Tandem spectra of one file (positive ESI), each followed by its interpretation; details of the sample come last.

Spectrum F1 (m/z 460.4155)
109.1004; 23 (C8H13+) / 149.1326; 19 (C11H17+) / 191.1771; 36 (C14H23+) / 203.1786; 23 (C15H23+) / 247.2021; 18 (C17H27O+) / 255.1212; 20 / 407.3680; 18 (C30H47+ (loss of 2 H2O + NH3)) / 425.3755; 100 (C30H49O+ (loss of H2O + NH3)) / 426.3794; 41 / 443.3878; 34 (C30H51O2+ (loss of NH3))
What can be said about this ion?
Ion C30H54NO2+, likely [M+NH4]+ of C30H50O2; structure open. Eluted at 12.5 min.

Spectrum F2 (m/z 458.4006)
95.0862; 56 (C7H11+) / 109.1016; 91 (C8H13+) / 123.1173; 71 (C9H15+) / 135.1158; 66 (C10H15+) / 137.1322; 51 (C10H17+) / 149.1322; 81 (C11H17+) / 161.1317; 48 (C12H17+) / 177.1624; 67 (C13H21+) / 411.3608; 100 (C29H47O+ (loss of CH5NO)) / 423.3632; 54 (C30H47O+ (loss of H2O + NH3))
Annotation?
Composition C30H52NO2+; not identified further. Eluted at 12.9 min.

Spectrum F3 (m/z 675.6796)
303.3025; 3 / 321.3132; 11 (C22H41O+) / 338.3412; 100 (C22H44NO+) / 339.3437; 21
What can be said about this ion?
Composition C44H87N2O2+; not identified further. Eluted at 12.8 min.

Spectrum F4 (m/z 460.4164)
95.0852; 51 (C7H11+) / 109.1010; 61 (C8H13+) / 123.1159; 48 (C9H15+) / 137.1307; 57 (C10H17+) / 149.1322; 40 (C11H17+) / 161.1317; 34 (C12H17+) / 177.1662; 45 / 423.3581; 34 / 425.3752; 100 (C30H49O+ (loss of H2O + NH3)) / 441.3698; 45
Annotation?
Ion C30H54NO2+, likely [M+NH4]+ of C30H50O2; structure open. Likely class: Prenol lipids. Eluted at 12.2 min.

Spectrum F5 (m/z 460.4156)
95.0850; 12 (C7H11+) / 109.1010; 14 (C8H13+) / 177.1624; 12 (C13H21+) / 191.1793; 33 (C14H23+) / 203.1774; 17 (C15H23+) / 247.2035; 15 (C17H27O+) / 407.3677; 15 (C30H47+ (loss of 2 H2O + NH3)) / 425.3757; 100 (C30H49O+ (loss of H2O + NH3)) / 426.3806; 34 / 443.3834; 24 (C30H51O2+ (loss of NH3))
Which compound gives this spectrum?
Ion C30H54NO2+, likely [M+NH4]+ of C30H50O2; structure open. Eluted at 12.5 min.

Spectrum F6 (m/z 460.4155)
95.0867; 19 (C7H11+) / 109.1012; 14 (C8H13+) / 191.1775; 36 (C14H23+) / 203.1789; 15 (C15H23+) / 229.1940; 13 (C17H25+) / 247.2011; 14 / 407.3665; 21 (C30H47+ (loss of 2 H2O + NH3)) / 425.3750; 100 (C30H49O+ (loss of H2O + NH3)) / 426.3796; 31 / 443.3854; 29 (C30H51O2+ (loss of NH3))
What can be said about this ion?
Composition C30H54NO2+; not identified further. Eluted at 12.5 min.

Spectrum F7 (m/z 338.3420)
83.0857; 6 (C6H11+) / 95.0863; 7 (C7H11+) / 97.0996; 10 (C7H13+) / 128.1055; 6 (C7H14NO+) / 135.1166; 10 (C10H15+) / 156.1372; 6 (C9H18NO+) / 198.1844; 7 (C12H24NO+) / 303.3012; 15 (C22H39+ (loss of H2O + NH3)) / 321.3132; 34 (C22H41O+ (loss of NH3)) / 338.3391; 100 (precursor)
What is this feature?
Composition C22H44NO+; not identified further. Likely class: Fatty Acyls. Eluted at 12.8 min.

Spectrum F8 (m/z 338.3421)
86.0603; 7 (C4H8NO+) / 97.1004; 6 (C7H13+) / 100.0760; 8 (C5H10NO+) / 111.1163; 7 (C8H15+) / 114.0903; 7 (C6H12NO+) / 128.1067; 7 (C7H14NO+) / 163.1451; 8 / 303.2992; 16 / 321.3129; 32 (C22H41O+ (loss of NH3)) / 338.3386; 100 (precursor)
Best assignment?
Ion C22H44NO+, likely [M+H]+ of C22H43NO; structure open. Eluted at 12.7 min.

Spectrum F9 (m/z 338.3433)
83.0863; 8 (C6H11+) / 97.1012; 13 (C7H13+) / 109.1012; 8 (C8H13+) / 111.1161; 8 (C8H15+) / 114.0902; 9 (C6H12NO+) / 135.1167; 8 (C10H15+) / 149.1316; 8 (C11H17+) / 303.3027; 17 (C22H39+ (loss of H2O + NH3)) / 321.3148; 29 (C22H41O+ (loss of NH3)) / 338.3408; 100 (precursor)
What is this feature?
Composition C22H44NO+; not identified further. Likely class: Fatty Acyls. Eluted at 12.9 min.

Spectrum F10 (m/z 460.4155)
81.0703; 57 (C6H9+) / 109.1000; 97 (C8H13+) / 121.1011; 63 (C9H13+) / 123.1163; 66 (C9H15+) / 135.1159; 73 (C10H15+) / 137.1310; 60 (C10H17+) / 149.1319; 72 (C11H17+) / 161.1321; 63 (C12H17+) / 203.1784; 100 (C15H23+) / 425.3759; 61 (C30H49O+ (loss of H2O + NH3))
What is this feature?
Ion C30H54NO2+, likely [M+NH4]+ of C30H50O2; structure open. Eluted at 11.9 min.

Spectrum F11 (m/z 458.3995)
95.0862; 67 (C7H11+) / 107.0850; 90 (C8H11+) / 109.1015; 100 (C8H13+) / 135.1162; 100 (C10H15+) / 137.1309; 95 (C10H17+) / 149.1326; 78 (C11H17+) / 151.1105; 65 (C10H15O+) / 161.1350; 62 / 203.1784; 82 (C15H23+) / 411.3591; 69 (C29H47O+ (loss of CH5NO))
Which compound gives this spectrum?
Composition C30H52NO2+; not identified further. Likely class: Prenol lipids. Eluted at 12.9 min.

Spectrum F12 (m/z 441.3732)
102.0923; 34 / 109.1007; 62 (C8H13+) / 123.1154; 35 (C9H15+) / 135.1160; 51 (C10H15+) / 149.1319; 49 (C11H17+) / 161.1302; 34 (C12H17+) / 177.1622; 61 (C13H21+) / 423.3609; 86 (C30H47O+ (loss of H2O)) / 424.3615; 40 / 441.3702; 100 (precursor)
What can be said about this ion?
Composition C30H49O2+; not identified further. Likely class: Prenol lipids. Eluted at 12.9 min.
Chance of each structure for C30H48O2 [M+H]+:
- allobetulone, CC1(C)CCC23CCC4(C)C(CCC5C6(C)CCC(=O)C(C)(C)C6CCC54C)C2C1OC3: 6%
- Canophyllal, CC1C(=O)CCC2C1(C)CCC1C2(C)CCC2(C)C3CC(C)(C)CCC3(C=O)CCC12C: 6%
- betulone, C=C(C)C1CCC2(CO)CCC3(C)C(CCC4C5(C)CCC(=O)C(C)(C)C5CCC43C)C12: 4%
- CC1(C)CCC23CCC4(C)C(CCC5C6(C)CC(=O)CC(C)(C)C6CCC54C)C2C1OC3: 3%
- something else: 81%

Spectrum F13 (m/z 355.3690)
83.0865; 4 / 97.1016; 6 (C7H13+) / 109.1008; 4 / 111.1162; 4 (C8H15+) / 135.1173; 5 (C10H15+) / 303.3043; 10 / 321.3130; 22 / 322.3182; 6 / 338.3404; 100 (C22H44NO+ (loss of NH3)) / 339.3441; 28
What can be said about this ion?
Ion formula probably C22H47N2O+. Eluted at 12.8 min.

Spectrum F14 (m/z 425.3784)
81.0703; 12 (C6H9+) / 109.1001; 22 (C8H13+) / 121.1024; 13 (C9H13+) / 123.1172; 24 (C9H15+) / 135.1163; 20 (C10H15+) / 163.1502; 15 / 175.1486; 22 (C13H19+) / 177.1598; 15 / 407.3635; 20 (C30H47+ (loss of H2O)) / 425.3763; 100 (precursor)
Which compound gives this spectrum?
Composition C30H49O+; not identified further. Eluted at 12.2 min.

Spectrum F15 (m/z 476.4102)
81.0713; 54 (C6H9+) / 95.0853; 81 (C7H11+) / 109.1016; 81 (C8H13+) / 123.1158; 74 (C9H15+) / 135.1161; 66 (C10H15+) / 137.1323; 100 (C10H17+) / 149.1334; 49 (C11H17+) / 175.1472; 77 (C13H19+) / 177.1635; 65 (C13H21+) / 425.3806; 85
Which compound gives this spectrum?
Composition C30H54NO3+; not identified further. Eluted at 12.3 min.

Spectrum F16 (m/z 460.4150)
95.0869; 13 (C7H11+) / 109.1027; 17 (C8H13+) / 191.1777; 21 (C14H23+) / 203.1795; 15 (C15H23+) / 229.1963; 13 (C17H25+) / 247.2033; 20 (C17H27O+) / 407.3633; 18 (C30H47+ (loss of 2 H2O + NH3)) / 425.3753; 100 (C30H49O+ (loss of H2O + NH3)) / 426.3808; 32 / 443.3873; 25 (C30H51O2+ (loss of NH3))
What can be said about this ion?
Composition C30H54NO2+; not identified further. Eluted at 12.6 min.

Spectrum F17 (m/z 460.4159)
81.0700; 49 (C6H9+) / 95.0847; 65 (C7H11+) / 109.1004; 68 (C8H13+) / 137.1326; 87 (C10H17+) / 161.1313; 59 (C12H17+) / 163.1470; 42 (C12H19+) / 175.1458; 45 (C13H19+) / 191.1777; 63 (C14H23+) / 409.3818; 75 / 425.3764; 100 (C30H49O+ (loss of H2O + NH3))
Which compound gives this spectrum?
Ion C30H54NO2+, likely [M+NH4]+ of C30H50O2; structure open. Likely class: Prenol lipids. Eluted at 12.2 min.
Chance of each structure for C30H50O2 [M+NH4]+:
- CC(C)=CCCC(C)=CCCC(C)=CCCC=C(C)CCC=C(C)CC=CC(C)(C)OO: 10%
- C=C(C)C(CCC(C)=CCCC(C)=CCCC=C(C)CCC=C(C)CCC=C(C)C)OO: 3%
- C=C(CCC=C(C)CCC=C(C)C)C(CCC=C(C)CCC=C(C)CCC=C(C)C)OO: 3%
- C=C(CCC=C(C)C)C(CCC(C)=CCCC=C(C)CCC=C(C)CCC=C(C)C)OO: 3%
- something else: 81%

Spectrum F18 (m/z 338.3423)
83.0866; 9 (C6H11+) / 97.1012; 12 (C7H13+) / 111.1169; 7 (C8H15+) / 114.0914; 7 (C6H12NO+) / 135.1168; 8 (C10H15+) / 149.1326; 7 (C11H17+) / 303.3045; 17 (C22H39+ (loss of H2O + NH3)) / 321.3138; 29 (C22H41O+ (loss of NH3)) / 322.3169; 7 / 338.3412; 100 (precursor)
What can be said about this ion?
Composition C22H44NO+; not identified further. Likely class: Fatty Acyls. Eluted at 12.8 min.

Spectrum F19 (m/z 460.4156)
109.1005; 72 (C8H13+) / 123.1167; 51 (C9H15+) / 137.1325; 61 (C10H17+) / 175.1480; 58 (C13H19+) / 177.1621; 51 (C13H21+) / 191.1791; 46 (C14H23+) / 423.3589; 62 / 425.3794; 100 (C30H49O+ (loss of H2O + NH3)) / 441.3723; 71 / 442.3747; 50
Best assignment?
Ion C30H54NO2+, likely [M+NH4]+ of C30H50O2; structure open. Likely class: Prenol lipids. Eluted at 12.2 min.

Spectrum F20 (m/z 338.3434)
83.0865; 6 (C6H11+) / 97.1011; 9 (C7H13+) / 111.1170; 6 (C8H15+) / 114.0906; 6 (C6H12NO+) / 135.1162; 7 (C10H15+) / 149.1310; 6 (C11H17+) / 303.3029; 15 (C22H39+ (loss of H2O + NH3)) / 321.3140; 27 (C22H41O+ (loss of NH3)) / 322.3178; 7 / 338.3410; 100 (precursor)
Identity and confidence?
Composition C22H44NO+; not identified further. Likely class: Fatty Acyls. Eluted at 12.8 min.

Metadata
Organism: Euphorbia peplus
Instrument: Maxis II q-TOF
Preparation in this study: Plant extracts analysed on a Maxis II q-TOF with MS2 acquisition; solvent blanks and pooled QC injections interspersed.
Data set: Various plant parts
MassIVE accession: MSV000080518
